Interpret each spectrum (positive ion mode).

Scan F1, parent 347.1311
55.068 <1>, 74.994 <1>, 84.931 <1>, 85.029 <1> (C4H5O2+), 121.029 <1> (C7H5O2+), 149.023 <1> (C8H5O3+), 185.043 <1> (C6H10NaO5+), 185.079 <2> (C7H14NaO4+), 203.053 <1> (C6H12NaO6+), 218.139 <1>, 285.131 <1> (C12H22NaO6+ (CH2O3 lost)), 287.111 <1> (C11H20NaO7+ (C2H4O2 lost)), 301.126 <10> (C12H22NaO7+ (CH2O2 lost)), 335.367 <1>, 347.131 <100> (precursor)
Result: Likely formula C13H24O9 ([M+Na]+, ion C13H24NaO9+). (p = 0.94). Collision energy 27.5.
Possible structures for C13H24O9 [M+Na]+ (probability): O=C(O)C(O)CCCCCOC1OC(CO)C(O)C(O)C1O (in silico), p=0.11 | other, p=0.89

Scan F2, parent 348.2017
67.055 <12> (C5H7+), 69.034 <8> (C4H5O+), 69.071 <7> (C5H9+), 71.050 <18> (C4H7O+), 79.055 <11> (C6H7+), 81.034 <4> (C5H5O+), 81.071 <39> (C6H9+), 83.050 <7> (C5H7O+), 85.029 <23> (C4H5O2+), 91.055 <21> (C7H7+), 93.070 <18> (C7H9+), 95.050 <20> (C6H7O+), 95.086 <8> (C7H11+), 97.029 <8> (C5H5O2+), 105.070 <35> (C8H9+), 107.086 <51> (C8H11+), 109.065 <10> (C7H9O+), 109.101 <17> (C8H13+), 123.117 <31> (C9H15+), 127.039 <7> (C6H7O3+), 131.085 <9>, 133.101 <62> (C10H13+), 135.117 <6> (C10H15+), 145.050 <8> (C6H9O4+), 151.112 <100> (C10H15O+), 157.101 <7>, 203.091 <5>, 348.201 <29> (precursor)
Result: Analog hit: 2-[(2E)-4-hydroxy-3,7-dimethylocta-2,6-dienoxy]-6-(hydroxymethyl)oxane-3,4,5-triol | CC(C)=CCC(O)C(C)=CCOC1OC(CO)C(O)C(O)C1O | [M+NH4]+ | delta -2.0157 | -H2. Likely C16H26O7, observed as [M+NH4]+. The link is tentative. Collision energy 27.5.

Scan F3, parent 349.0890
147.044 <1> (C9H7O2+), 166.193 <1>, 170.064 <1>, 185.042 <2> (C6H10NaO5+), 187.037 <2> (C9H8NaO3+), 188.074 <1>, 247.045 <1> (C9H11O8+), 264.979 <1>, 265.055 <1>, 303.130 <1>, 349.089 <100> (precursor)
Result: Ion formula C15H18NaO8+; adduct and structure open. (p = 0.97). Collision energy 27.5.
Possible structures for C15H18O8 [M+Na]+ (probability): Coumaroyl Hexoside, O=C(C=Cc1ccc(O)cc1)OC1OC(CO)C(O)C(O)C1O, p=0.20 | O=C(O)C=Cc1ccc(OC2OC(CO)C(O)C(O)C2O)cc1, p=0.08 | O=C(O)C=Cc1ccccc1OC1OC(CO)C(O)C(O)C1O, p=0.06 | O=C(C=Cc1ccccc1O)OC1OC(CO)C(O)C(O)C1O, p=0.03 | other, p=0.63

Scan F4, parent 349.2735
55.055 <5> (C4H7+), 67.055 <5> (C5H7+), 69.071 <12> (C5H9+), 69.078 <2>, 79.055 <4> (C6H7+), 81.070 <9> (C6H9+), 83.086 <4> (C6H11+), 91.055 <2> (C7H7+), 93.070 <5> (C7H9+), 95.086 <7> (C7H11+), 97.065 <2> (C6H9O+), 105.070 <4> (C8H9+), 107.086 <5> (C8H11+), 109.065 <11> (C7H9O+), 109.101 <4> (C8H13+), 111.081 <2> (C7H11O+), 119.086 <4> (C9H11+), 121.101 <4> (C9H13+), 123.081 <66> (C8H11O+), 123.117 <2> (C9H15+), 133.101 <3> (C10H13+), 135.080 <5> (C9H11O+), 137.096 <4> (C9H13O+), 149.132 <2> (C11H17+), 179.143 <19> (C12H19O+), 293.211 <16>, 331.262 <4>, 349.273 <100> (precursor)
Result: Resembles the [M+H]+ spectrum of FA 18:3 ethyl ester (m/z 307.2632); the precursor differs by +C2H2O. That gives C22H36O3 ([M+H]+). The formula is firmer than the structure. Collision energy 27.5.

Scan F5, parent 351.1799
57.071 <39> (C4H9+), 67.055 <22> (C5H7+), 79.055 <25> (C6H7+), 81.070 <41> (C6H9+), 85.065 <25> (C5H9O+), 91.055 <46> (C7H7+), 93.070 <33> (C7H9+), 95.050 <18> (C6H7O+), 105.070 <59> (C8H9+), 107.086 <20> (C8H11+), 117.070 <32> (C9H9+), 119.086 <32> (C9H11+), 129.070 <32> (C10H9+), 131.085 <41> (C10H11+), 133.101 <27> (C10H13+), 143.085 <59> (C11H11+), 145.101 <95> (C11H13+), 155.085 <32> (C12H11+), 157.101 <34> (C12H13+), 161.096 <27> (C11H13O+), 171.117 <16> (C13H15+), 173.096 <81> (C12H13O+), 185.132 <37> (C14H17+), 191.107 <18> (C12H15O2+), 195.117 <19>, 203.143 <21> (C14H19O+), 213.127 <53> (C15H17O+), 231.138 <100> (C15H19O2+)
Result: Likely formula C19H26O6 ([M+H]+, ion C19H27O6+). Class: Prenol lipids. (p = 0.82). Collision energy 27.5.

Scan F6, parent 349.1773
55.055 <45> (C4H7+), 67.055 <84> (C5H7+), 69.071 <30> (C5H9+), 79.055 <92> (C6H7+), 81.071 <100> (C6H9+), 91.055 <46> (C7H7+), 93.070 <68> (C7H9+), 95.086 <59> (C7H11+), 105.070 <32> (C8H9+), 107.086 <90> (C8H11+), 117.070 <32> (C9H9+), 119.085 <38> (C9H11+), 131.085 <38> (C10H11+), 145.101 <41> (C11H13+), 147.117 <35> (C11H15+), 152.135 <37>, 275.200 <86>, 285.100 <52>
Result: Likely formula C18H30O4 ([M+K]+, ion C18H30KO4+). (p = 0.92). Collision energy 27.5.

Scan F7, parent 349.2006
67.055 <6> (C5H7+), 81.070 <10> (C6H9+), 91.055 <12> (C7H7+), 93.071 <8> (C7H9+), 95.086 <11> (C7H11+), 105.070 <9> (C8H9+), 107.086 <8> (C8H11+), 109.102 <11> (C8H13+), 119.086 <9> (C9H11+), 133.102 <7> (C10H13+), 147.080 <79> (C10H11O+), 149.060 <18> (C9H9O2+), 149.096 <39> (C10H13O+), 157.101 <5> (C12H13+), 173.096 <15> (C12H13O+), 185.097 <6> (C13H13O+), 189.091 <8> (C12H13O2+), 197.096 <6>, 257.190 <9> (C18H25O+ (C2H4O4 lost)), 267.174 <18> (C19H23O+ (CH6O4 lost)), 269.190 <5> (C19H25O+ (CH4O4 lost)), 285.185 <16> (C19H25O2+ (CH2O2 + H2O lost)), 287.200 <100> (C19H27O2+ (CH2O3 lost)), 295.168 <6>, 303.195 <9> (C19H27O3+ (CH2O2 lost)), 313.180 <10> (C20H25O3+ (2 H2O lost)), 331.191 <10> (C20H27O4+ (H2O lost)), 349.199 <20> (precursor)
Result: Likely formula C20H28O5 ([M+H]+, ion C20H29O5+). (p = 0.93). Collision energy 27.5.

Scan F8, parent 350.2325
55.055 <6> (C4H7+), 67.055 <9> (C5H7+), 69.071 <6> (C5H9+), 79.055 <8> (C6H7+), 81.071 <11> (C6H9+), 93.070 <12> (C7H9+), 95.086 <15> (C7H11+), 105.070 <9> (C8H9+), 107.086 <14> (C8H11+), 109.101 <9> (C8H13+), 119.086 <11> (C9H11+), 121.101 <11> (C9H13+), 131.085 <7> (C10H11+), 133.101 <10> (C10H13+), 135.117 <11> (C10H15+), 145.101 <8> (C11H13+), 147.117 <18> (C11H15+), 159.117 <10> (C12H15+), 161.132 <9> (C12H17+), 173.132 <12> (C13H17+), 179.142 <10> (C12H19O+), 187.148 <7> (C14H19+), 241.195 <6> (C18H25+), 243.211 <22> (C18H27+), 271.205 <8> (C19H27O+ (CH5NO3 lost)), 287.200 <100> (C19H27O2+ (CH5NO2 lost)), 315.195 <35> (C20H27O3+ (H2O + NH3 lost)), 333.206 <65> (C20H29O4+ (NH3 lost))
Result: Likely formula C20H28O4 ([M+NH4]+, ion C20H32NO4+). (p = 0.93). Collision energy 27.5.
